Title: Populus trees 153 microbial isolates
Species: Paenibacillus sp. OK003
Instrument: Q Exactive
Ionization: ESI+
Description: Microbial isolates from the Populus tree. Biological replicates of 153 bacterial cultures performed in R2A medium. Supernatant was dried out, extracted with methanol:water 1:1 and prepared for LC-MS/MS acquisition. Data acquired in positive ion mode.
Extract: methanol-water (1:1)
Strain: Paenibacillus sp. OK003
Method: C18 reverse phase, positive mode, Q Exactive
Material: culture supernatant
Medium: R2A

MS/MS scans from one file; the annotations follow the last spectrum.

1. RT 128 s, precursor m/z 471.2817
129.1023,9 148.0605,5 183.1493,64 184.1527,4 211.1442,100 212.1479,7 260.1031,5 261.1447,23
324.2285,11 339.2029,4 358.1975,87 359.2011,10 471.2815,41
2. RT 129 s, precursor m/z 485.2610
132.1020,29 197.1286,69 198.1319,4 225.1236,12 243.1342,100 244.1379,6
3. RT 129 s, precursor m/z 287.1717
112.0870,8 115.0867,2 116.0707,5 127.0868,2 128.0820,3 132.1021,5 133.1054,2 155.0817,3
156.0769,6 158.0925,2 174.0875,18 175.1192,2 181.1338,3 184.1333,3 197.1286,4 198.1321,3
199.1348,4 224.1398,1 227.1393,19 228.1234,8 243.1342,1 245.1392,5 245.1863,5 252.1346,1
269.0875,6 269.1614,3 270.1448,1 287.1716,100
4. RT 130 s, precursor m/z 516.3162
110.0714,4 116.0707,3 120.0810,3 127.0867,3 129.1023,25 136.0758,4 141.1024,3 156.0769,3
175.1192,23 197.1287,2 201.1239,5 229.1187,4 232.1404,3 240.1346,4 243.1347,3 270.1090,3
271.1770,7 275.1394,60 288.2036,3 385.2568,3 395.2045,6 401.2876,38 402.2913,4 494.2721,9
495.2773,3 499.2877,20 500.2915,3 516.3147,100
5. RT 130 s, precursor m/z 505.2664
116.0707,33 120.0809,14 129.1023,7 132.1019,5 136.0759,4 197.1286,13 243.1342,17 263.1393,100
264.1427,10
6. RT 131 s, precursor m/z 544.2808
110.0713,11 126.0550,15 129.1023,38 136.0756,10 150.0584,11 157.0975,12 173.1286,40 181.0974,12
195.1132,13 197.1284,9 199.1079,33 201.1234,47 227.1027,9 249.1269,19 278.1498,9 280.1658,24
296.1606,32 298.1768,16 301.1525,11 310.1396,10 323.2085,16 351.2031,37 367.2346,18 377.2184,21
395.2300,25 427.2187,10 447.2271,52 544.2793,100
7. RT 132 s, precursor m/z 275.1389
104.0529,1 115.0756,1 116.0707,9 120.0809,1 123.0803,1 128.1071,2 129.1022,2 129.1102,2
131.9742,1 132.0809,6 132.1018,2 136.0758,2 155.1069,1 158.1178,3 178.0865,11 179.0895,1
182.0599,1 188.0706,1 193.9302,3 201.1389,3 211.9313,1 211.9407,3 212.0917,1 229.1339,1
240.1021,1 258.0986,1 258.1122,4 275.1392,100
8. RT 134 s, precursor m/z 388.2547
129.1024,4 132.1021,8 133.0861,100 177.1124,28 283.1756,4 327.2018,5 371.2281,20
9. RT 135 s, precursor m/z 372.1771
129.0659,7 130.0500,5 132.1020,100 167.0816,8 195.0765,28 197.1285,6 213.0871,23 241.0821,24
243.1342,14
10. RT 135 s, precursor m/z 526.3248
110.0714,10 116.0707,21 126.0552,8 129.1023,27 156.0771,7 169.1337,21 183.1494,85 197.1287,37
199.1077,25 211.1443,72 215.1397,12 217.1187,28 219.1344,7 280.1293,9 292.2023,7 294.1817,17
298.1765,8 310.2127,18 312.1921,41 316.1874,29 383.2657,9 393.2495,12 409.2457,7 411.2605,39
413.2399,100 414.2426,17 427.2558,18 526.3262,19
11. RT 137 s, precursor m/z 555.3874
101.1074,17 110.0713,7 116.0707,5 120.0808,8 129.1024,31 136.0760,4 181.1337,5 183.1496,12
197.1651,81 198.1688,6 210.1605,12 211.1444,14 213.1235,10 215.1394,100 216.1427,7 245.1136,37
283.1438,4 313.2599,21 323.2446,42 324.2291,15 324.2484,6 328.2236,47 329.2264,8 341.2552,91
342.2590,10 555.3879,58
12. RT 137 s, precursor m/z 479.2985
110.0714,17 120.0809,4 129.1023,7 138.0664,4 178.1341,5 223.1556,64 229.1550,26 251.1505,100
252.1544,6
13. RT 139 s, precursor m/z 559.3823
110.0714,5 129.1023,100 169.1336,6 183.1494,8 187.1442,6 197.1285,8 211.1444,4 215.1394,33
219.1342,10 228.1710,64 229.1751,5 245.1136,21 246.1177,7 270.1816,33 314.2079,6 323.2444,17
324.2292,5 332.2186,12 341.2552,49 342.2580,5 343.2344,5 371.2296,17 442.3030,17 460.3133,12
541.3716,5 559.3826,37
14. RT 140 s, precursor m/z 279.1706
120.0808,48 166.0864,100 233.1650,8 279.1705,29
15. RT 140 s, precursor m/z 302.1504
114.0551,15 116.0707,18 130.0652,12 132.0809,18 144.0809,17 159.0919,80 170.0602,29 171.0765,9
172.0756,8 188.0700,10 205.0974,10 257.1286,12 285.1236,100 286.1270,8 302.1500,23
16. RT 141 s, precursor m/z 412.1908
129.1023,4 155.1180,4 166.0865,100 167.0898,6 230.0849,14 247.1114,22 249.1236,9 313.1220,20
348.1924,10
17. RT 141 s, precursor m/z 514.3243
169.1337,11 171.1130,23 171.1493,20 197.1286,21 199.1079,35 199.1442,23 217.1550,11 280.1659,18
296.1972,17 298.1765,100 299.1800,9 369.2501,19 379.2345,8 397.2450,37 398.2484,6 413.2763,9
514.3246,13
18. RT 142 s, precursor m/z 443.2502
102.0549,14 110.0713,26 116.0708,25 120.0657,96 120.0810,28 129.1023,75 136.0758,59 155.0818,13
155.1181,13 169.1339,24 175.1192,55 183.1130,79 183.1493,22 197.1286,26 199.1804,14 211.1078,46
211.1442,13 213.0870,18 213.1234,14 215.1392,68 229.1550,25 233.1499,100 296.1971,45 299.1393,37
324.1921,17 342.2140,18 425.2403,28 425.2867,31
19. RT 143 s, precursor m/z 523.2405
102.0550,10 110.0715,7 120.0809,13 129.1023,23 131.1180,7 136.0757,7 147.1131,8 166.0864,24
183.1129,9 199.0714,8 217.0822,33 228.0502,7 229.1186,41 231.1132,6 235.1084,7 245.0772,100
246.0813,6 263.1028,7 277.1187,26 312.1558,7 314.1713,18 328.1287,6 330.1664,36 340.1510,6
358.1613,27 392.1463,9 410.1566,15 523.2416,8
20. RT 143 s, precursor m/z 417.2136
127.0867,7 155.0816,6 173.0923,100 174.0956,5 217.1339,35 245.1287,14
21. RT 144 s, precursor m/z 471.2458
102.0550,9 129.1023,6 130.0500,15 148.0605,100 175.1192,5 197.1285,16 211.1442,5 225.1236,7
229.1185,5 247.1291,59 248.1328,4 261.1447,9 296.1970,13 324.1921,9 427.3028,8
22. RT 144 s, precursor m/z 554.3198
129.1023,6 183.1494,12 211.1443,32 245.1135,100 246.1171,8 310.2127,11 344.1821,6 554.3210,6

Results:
1 (471.2817): Ion C22H39N4O7+, likely [M+H]+ of C22H38N4O7; structure open.
Fragment ions: 148.0605 C5H10NO4+; 183.1493 C10H19N2O+; 211.1442 C11H19N2O2+; 261.1447 C11H21N2O5+; 324.2285 C17H30N3O3+; 339.2029 C16H27N4O4+; 358.1975 C16H28N3O6+; 471.2815 C22H39N4O7+ (precursor)
2 (485.2610): Composition C22H37N4O8+; not identified further.
Fragment ions: 132.1020 C6H14NO2+; 197.1286 C10H17N2O2+; 225.1236 C11H17N2O3+; 243.1342 C11H19N2O4+
3 (287.1717): Ion C12H23N4O4+, likely [M+H]+ of C12H22N4O4; structure open.
Fragment ions: 112.0870 C5H10N3+; 115.0867 C5H11N2O+; 116.0707 C5H10NO2+; 127.0868 C6H11N2O+; 128.0820 C5H10N3O+; 132.1021 C6H14NO2+; 155.0817 C7H11N2O2+; 156.0769 C6H10N3O2+; 158.0925 C6H12N3O2+; 174.0875 C6H12N3O3+; 175.1192 C6H15N4O2+; 181.1338 C10H17N2O+; 184.1333 C10H18NO2+; 197.1286 C10H17N2O2+; 224.1398 C11H18N3O2+; 227.1393 C11H19N2O3+; 228.1234 C11H18NO4+; 243.1342 C11H19N2O4+; 252.1346 C12H18N3O3+; 269.1614 C12H21N4O3+; 270.1448 C12H20N3O4+; 287.1716 C12H23N4O4+ (precursor)
4 (516.3162): Ion C22H42N7O7+, likely [M+H]+ of C22H41N7O7; structure open.
Fragment ions: 110.0714 C5H8N3+; 116.0707 C5H10NO2+; 120.0810 C8H10N+; 127.0867 C6H11N2O+; 136.0758 C8H10NO+; 141.1024 C7H13N2O+; 156.0769 C6H10N3O2+; 175.1192 C6H15N4O2+; 197.1287 C10H17N2O2+; 201.1239 C9H17N2O3+; 229.1187 C10H17N2O4+; 232.1404 C8H18N5O3+; 240.1346 C11H18N3O3+; 271.1770 C12H23N4O3+; 275.1394 C15H19N2O3+; 288.2036 C12H26N5O3+; 385.2568 C17H33N6O4+; 395.2045 C19H29N3O6+•; 401.2876 C18H37N6O4+; 499.2877 C22H39N6O7+; 516.3147 C22H42N7O7+ (precursor)
5 (505.2664): Composition C25H37N4O7+; not identified further.
Fragment ions: 116.0707 C5H10NO2+; 120.0809 C8H10N+; 132.1019 C6H14NO2+; 136.0759 C8H10NO+; 197.1286 C10H17N2O2+; 243.1342 C11H19N2O4+; 263.1393 C14H19N2O3+
6 (544.2808): Ion C24H42N5O7S+, likely [M+H]+ of C24H41N5O7S; structure open.
Fragment ions: 110.0713 C5H8N3+; 126.0550 C6H8NO2+; 136.0756 C8H10NO+; 150.0584 C5H12NO2S+; 157.0975 C7H13N2O2+; 173.1286 C8H17N2O2+; 181.0974 C9H13N2O2+; 195.1132 C10H15N2O2+; 197.1284 C10H17N2O2+; 199.1079 C9H15N2O3+; 201.1234 C9H17N2O3+; 227.1027 C10H15N2O4+; 278.1498 C14H20N3O3+; 280.1658 C14H22N3O3+; 296.1606 C14H22N3O4+; 298.1768 C14H24N3O4+; 301.1525 C14H23NO6+•; 310.1396 C14H20N3O5+; 323.2085 C16H27N4O3+; 351.2031 C17H27N4O4+; 367.2346 C18H31N4O4+; 377.2184 C19H29N4O4+; 395.2300 C19H31N4O5+; 427.2187 C19H31N4O7+; 447.2271 C19H35N4O6S+; 544.2793 C24H42N5O7S+ (precursor)
Possible structures for C24H41N5O7S [M+H]+ (probability): 0.17 CSCCC(NC(=O)C(NC(=O)C(NC(=O)C1CCCN1C(=O)C1CCCN1)C(C)O)C(C)C)C(=O)O (in silico); 0.83 other
7 (275.1389): Composition C15H19N2O3+; not identified further.
Fragment ions: 115.0756 C6H11O2+; 116.0707 C5H10NO2+; 120.0809 C8H10N+; 123.0803 C8H11O+; 128.1071 C7H14NO+; 132.0809 C9H10N+; 132.1018 C6H14NO2+; 136.0758 C8H10NO+; 155.1069 C9H15O2+; 178.0865 C10H12NO2+; 182.0599 C12H8NO+; 188.0706 C11H10NO2+; 201.1389 C13H17N2+; 229.1339 C14H17N2O+; 240.1021 C15H14NO2+; 258.1122 C15H16NO3+; 275.1392 C15H19N2O3+ (precursor)
8 (388.2547): Octaethylene glycol, OCCOCCOCCOCCOCCOCCOCCOCCO; C16H34O9, [M+NH4]+. No standard was run. Class: Organooxygen compounds.
Fragment ions: 133.0861 C6H13O3+ (*CCOCCOCCO); 177.1124 C8H17O4+ (*CCOCCOCCOCCO); 283.1756 C12H27O7+ (*OCCOCCOCCOCCOCCOCCO); 327.2018 C14H31O8+ (*OCCOCCOCCOCCOCCOCCOCCO); 371.2281 C16H35O9+
Possible structures for C16H34O9 [M+NH4]+ (probability): 0.91 Octaethylene glycol, OCCOCCOCCOCCOCCOCCOCCOCCO; 0.09 other
9 (372.1771): Ion C16H26N3O7+, likely [M+H]+ of C16H25N3O7; structure open.
Fragment ions: 129.0659 C5H9N2O2+; 130.0500 C5H8NO3+; 132.1020 C6H14NO2+; 167.0816 C8H11N2O2+; 195.0765 C9H11N2O3+; 197.1285 C10H17N2O2+; 213.0871 C9H13N2O4+; 241.0821 C10H13N2O5+; 243.1342 C11H19N2O4+
Possible structures (probability): 0.05 Glu-Glu-Ile, CCC(C)C(NC(=O)C(CCC(=O)O)NC(=O)C(N)CCC(=O)O)C(=O)O as [M+H-H2O]+; 0.04 Glu-Glu-Leu, CC(C)CC(NC(=O)C(CCC(=O)O)NC(=O)C(N)CCC(=O)O)C(=O)O as [M+H-H2O]+; 0.04 CCC(C)C(NC(=O)C(CCC(=O)O)NC(=O)C1CCC(=O)N1)C(=O)O as [M+H]+ (in silico); 0.87 other
10 (526.3248): Ion C25H44N5O7+, likely [M+H]+ of C25H43N5O7; structure open.
Fragment ions: 110.0714 C5H8N3+; 116.0707 C5H10NO2+; 126.0552 C6H8NO2+; 156.0771 C6H10N3O2+; 169.1337 C9H17N2O+; 183.1494 C10H19N2O+; 197.1287 C10H17N2O2+; 199.1077 C9H15N2O3+; 211.1443 C11H19N2O2+; 215.1397 C10H19N2O3+; 217.1187 C9H17N2O4+; 219.1344 C9H19N2O4+; 280.1293 C13H18N3O4+; 292.2023 C16H26N3O2+; 294.1817 C15H24N3O3+; 298.1765 C14H24N3O4+; 310.2127 C16H28N3O3+; 312.1921 C15H26N3O4+; 316.1874 C14H26N3O5+; 383.2657 C19H35N4O4+; 393.2495 C20H33N4O4+; 409.2457 C20H33N4O5+; 411.2605 C20H35N4O5+; 413.2399 C19H33N4O6+; 427.2558 C20H35N4O6+; 526.3262 C25H44N5O7+ (precursor)
11 (555.3874): Ion C27H51N6O6+, likely [M+H]+ of C27H50N6O6; structure open.
Fragment ions: 101.1074 C5H13N2+; 110.0713 C5H8N3+; 116.0707 C5H10NO2+; 120.0808 C8H10N+; 136.0760 C8H10NO+; 181.1337 C10H17N2O+; 183.1496 C10H19N2O+; 197.1651 C11H21N2O+; 210.1605 C11H20N3O+; 211.1444 C11H19N2O2+; 213.1235 C10H17N2O3+; 215.1394 C10H19N2O3+; 245.1136 C10H17N2O5+; 283.1438 C17H19N2O2+; 313.2599 C16H33N4O2+; 323.2446 C17H31N4O2+; 324.2291 C17H30N3O3+; 328.2236 C16H30N3O4+; 341.2552 C17H33N4O3+; 555.3879 C27H51N6O6+ (precursor)
12 (479.2985): Composition C23H39N6O5+; not identified further.
Fragment ions: 110.0714 C5H8N3+; 120.0809 C8H10N+; 138.0664 C6H8N3O+; 178.1341 C10H16N3+; 223.1556 C11H19N4O+; 229.1550 C11H21N2O3+; 251.1505 C12H19N4O2+
13 (559.3823): Ion C26H51N6O7+, likely [M+H]+ of C26H50N6O7; structure open.
Fragment ions: 110.0714 C5H8N3+; 169.1336 C9H17N2O+; 183.1494 C10H19N2O+; 187.1442 C9H19N2O2+; 197.1285 C10H17N2O2+; 211.1444 C11H19N2O2+; 215.1394 C10H19N2O3+; 219.1342 C9H19N2O4+; 228.1710 C11H22N3O2+; 245.1136 C10H17N2O5+; 270.1816 C13H24N3O3+; 314.2079 C15H28N3O4+; 323.2444 C17H31N4O2+; 324.2292 C17H30N3O3+; 332.2186 C15H30N3O5+; 341.2552 C17H33N4O3+; 343.2344 C16H31N4O4+; 371.2296 C17H31N4O5+; 442.3030 C21H40N5O5+; 460.3133 C21H42N5O6+; 541.3716 C26H49N6O6+; 559.3826 C26H51N6O7+ (precursor)
14 (279.1706): Composition C15H23N2O3+; not identified further. Class: Carboxylic acids and derivatives. May be an in-source fragment.
Fragment ions: 120.0808 C8H10N+; 166.0864 C9H12NO2+; 233.1650 C14H21N2O+; 279.1705 C15H23N2O3+ (precursor)
15 (302.1504): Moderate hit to trp-pro, NC(Cc1c[nH]c2ccccc12)C(=O)N1CCCC1C(=O)O; C16H19N3O3 as [M+H]+. The formula is firmer than the structure.
Fragment ions: 132.0809 C9H10N+; 144.0809 C10H10N+; 159.0919 C10H11N2+; 170.0602 C11H8NO+; 257.1286 C15H17N2O2+; 285.1236 C16H17N2O3+; 302.1500 C16H20N3O3+ (precursor)
16 (412.1908): Ion C19H30N3O5S+, likely [M+H]+ of C19H29N3O5S; structure open.
Fragment ions: 155.1180 C8H15N2O+; 166.0865 C9H12NO2+; 230.0849 C10H16NO3S+; 249.1236 C13H17N2O3+; 313.1220 C14H21N2O4S+; 348.1924 C18H26N3O4+
Possible structures for C19H29N3O5S [M+H]+ (probability): 0.10 CC(C)C(N)C(=O)NC(CCS(C)=O)C(=O)NC(Cc1ccccc1)C(=O)O (in silico); 0.90 other
17 (514.3243): Ion C24H44N5O7+, likely [M+H]+ of C24H43N5O7; structure open.
Fragment ions: 169.1337 C9H17N2O+; 171.1130 C8H15N2O2+; 171.1493 C9H19N2O+; 197.1286 C10H17N2O2+; 199.1079 C9H15N2O3+; 199.1442 C10H19N2O2+; 217.1550 C10H21N2O3+; 280.1659 C14H22N3O3+; 296.1972 C15H26N3O3+; 298.1765 C14H24N3O4+; 369.2501 C18H33N4O4+; 379.2345 C19H31N4O4+; 397.2450 C19H33N4O5+; 413.2763 C20H37N4O5+; 514.3246 C24H44N5O7+ (precursor)
Possible structures for C24H43N5O7 [M+H]+ (probability): 0.11 CC(C)C(NC(=O)C(NC(=O)C(NC(=O)C1CCCN1C(=O)C(N)C(C)O)C(C)C)C(C)C)C(=O)O (in silico); 0.89 other
18 (443.2502): Ion C20H35N4O7+, likely [M+H]+ of C20H34N4O7; structure open.
Fragment ions: 102.0549 C4H8NO2+; 110.0713 C5H8N3+; 116.0708 C5H10NO2+; 120.0657 C4H10NO3+; 120.0810 C8H10N+; 136.0758 C8H10NO+; 155.0818 C7H11N2O2+; 155.1181 C8H15N2O+; 169.1339 C9H17N2O+; 175.1192 C6H15N4O2+; 183.1130 C9H15N2O2+; 183.1493 C10H19N2O+; 197.1286 C10H17N2O2+; 199.1804 C11H23N2O+; 211.1078 C10H15N2O3+; 211.1442 C11H19N2O2+; 213.0870 C9H13N2O4+; 213.1234 C10H17N2O3+; 215.1392 C10H19N2O3+; 229.1550 C11H21N2O3+; 233.1499 C10H21N2O4+; 296.1971 C15H26N3O3+; 299.1393 C17H19N2O3+; 324.1921 C16H26N3O4+; 342.2140 C17H30N2O5+•; 425.2403 C20H33N4O6+
19 (523.2405): Ion C24H35N4O9+, likely [M+H]+ of C24H34N4O9; structure open.
Fragment ions: 102.0550 C4H8NO2+; 110.0715 C5H8N3+; 120.0809 C8H10N+; 131.1180 C6H15N2O+; 136.0757 C8H10NO+; 147.1131 C6H15N2O2+; 166.0864 C9H12NO2+; 183.1129 C9H15N2O2+; 199.0714 C8H11N2O4+; 217.0822 C8H13N2O5+; 228.0502 C9H10NO6+; 229.1186 C10H17N2O4+; 231.1132 C13H15N2O2+; 235.1084 C12H15N2O3+; 245.0772 C9H13N2O6+; 263.1028 C13H15N2O4+; 277.1187 C14H17N2O4+; 312.1558 C14H22N3O5+; 314.1713 C14H24N3O5+; 328.1287 C17H18N3O4+; 330.1664 C14H24N3O6+; 340.1510 C15H22N3O6+; 358.1613 C15H24N3O7+; 392.1463 C18H22N3O7+; 410.1566 C18H24N3O8+; 523.2416 C24H35N4O9+ (precursor)
20 (417.2136): Ion C21H29N4O5+, likely [M+H]+ of C21H28N4O5; structure open.
Fragment ions: 127.0867 C6H11N2O+; 155.0816 C7H11N2O2+; 173.0923 C7H13N2O3+; 217.1339 C13H17N2O+; 245.1287 C14H17N2O2+
Possible structures for C21H28N4O5 [M+H]+ (probability): 0.52 O=C(O)CNC(=O)C1CCCN1C(=O)C(Cc1ccccc1)NC(=O)C1CCCN1; 0.48 other
21 (471.2458): Ion C21H35N4O8+, likely [M+H]+ of C21H34N4O8; structure open.
Fragment ions: 102.0550 C4H8NO2+; 130.0500 C5H8NO3+; 148.0605 C5H10NO4+; 175.1192 C6H15N4O2+; 197.1285 C10H17N2O2+; 211.1442 C11H19N2O2+; 225.1236 C11H17N2O3+; 229.1185 C10H17N2O4+; 247.1291 C10H19N2O5+; 261.1447 C11H21N2O5+; 296.1970 C15H26N3O3+; 324.1921 C16H26N3O4+
22 (554.3198): Ion C26H44N5O8+, likely [M+H]+ of C26H43N5O8; structure open.
Fragment ions: 183.1494 C10H19N2O+; 211.1443 C11H19N2O2+; 245.1135 C10H17N2O5+; 310.2127 C16H28N3O3+; 344.1821 C15H26N3O6+; 554.3210 C26H44N5O8+ (precursor)
Possible structures for C26H43N5O8 [M+H]+ (probability): 0.09 CC(C)CC(N)C(=O)N1CCCC1C(=O)NC(C(=O)N1CCCC1C(=O)NC(CCC(=O)O)C(=O)O)C(C)C (in silico); 0.03 CCC(C)C(N)C(=O)N1CCCC1C(=O)NC(C(=O)N1CCCC1C(=O)NC(CCC(=O)O)C(=O)O)C(C)C (in silico); 0.88 other
